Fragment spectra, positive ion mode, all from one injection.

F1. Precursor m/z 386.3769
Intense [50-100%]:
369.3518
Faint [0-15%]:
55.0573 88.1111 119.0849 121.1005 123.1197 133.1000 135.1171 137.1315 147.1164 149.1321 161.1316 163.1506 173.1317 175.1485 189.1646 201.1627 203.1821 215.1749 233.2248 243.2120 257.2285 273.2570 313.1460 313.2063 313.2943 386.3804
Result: Composition C27H48N+; not identified further. Likely class: Steroids and steroid derivatives. Confidence 1.00. RT 11.2 min.
Annotated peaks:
119.0849 C9H11+
135.1171 C10H15+
137.1315 C10H17+
147.1164 C11H15+
149.1321 C11H17+
161.1316 C12H17+
175.1485 C13H19+
273.2570 C20H33+ (loss of C7H15N)
369.3518 C27H45+ (loss of NH3)
386.3804 C27H48N+ precursor

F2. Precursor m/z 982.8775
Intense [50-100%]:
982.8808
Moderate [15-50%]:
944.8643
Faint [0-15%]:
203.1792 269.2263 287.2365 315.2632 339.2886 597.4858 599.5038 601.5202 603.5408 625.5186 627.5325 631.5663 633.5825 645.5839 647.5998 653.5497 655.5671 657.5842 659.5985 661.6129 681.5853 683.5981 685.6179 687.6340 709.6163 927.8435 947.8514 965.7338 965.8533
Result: Composition C63H116NO6+; not identified further. Likely class: Glycerolipids. Confidence 0.99. RT 11.1 min.
Annotated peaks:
269.2263 C20H29+
287.2365 C20H31O+
597.4858 C39H65O4+
601.5202 C39H69O4+
625.5186 C41H69O4+
627.5325 C41H71O4+
631.5663 C41H75O4+
633.5825 C41H77O4+
645.5839 C42H77O4+
647.5998 C42H79O4+
653.5497 C43H73O4+
655.5671 C43H75O4+
659.5985 C43H79O4+
661.6129 C43H81O4+
681.5853 C45H77O4+
683.5981 C45H79O4+
685.6179 C45H81O4+
687.6340 C45H83O4+
709.6163 C47H81O4+
944.8643 C60H114NO6+ (loss of C3H2)
965.8533 C63H113O6+ (loss of NH3)
982.8808 C63H116NO6+ precursor

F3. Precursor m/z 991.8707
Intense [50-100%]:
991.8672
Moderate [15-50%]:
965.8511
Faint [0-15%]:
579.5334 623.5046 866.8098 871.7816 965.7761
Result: Best ion formula, uncertain: C63H116NaO6+. RT 11.5 min.

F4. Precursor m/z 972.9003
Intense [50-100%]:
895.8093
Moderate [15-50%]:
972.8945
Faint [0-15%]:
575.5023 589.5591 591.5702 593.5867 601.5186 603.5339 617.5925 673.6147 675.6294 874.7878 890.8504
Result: Likely formula C62H114O6 ([M+NH4]+, ion C62H118NO6+). Likely class: Glycerolipids. Confidence 0.96. RT 11.3 min.
Annotated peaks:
593.5867 C39H77O3+
601.5186 C39H69O4+
617.5925 C41H77O3+
673.6147 C44H81O4+
675.6294 C44H83O4+
890.8504 C57H112NO5+ (loss of C5H6O)
895.8093 C59H107O5+ (loss of C3H11NO)
972.8945 C62H118NO6+ precursor

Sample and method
Organism or sample type: Mus musculus
Sample metadata: time: 10 months; material: plasma; treatment: maternal Western diet plus BPA
Data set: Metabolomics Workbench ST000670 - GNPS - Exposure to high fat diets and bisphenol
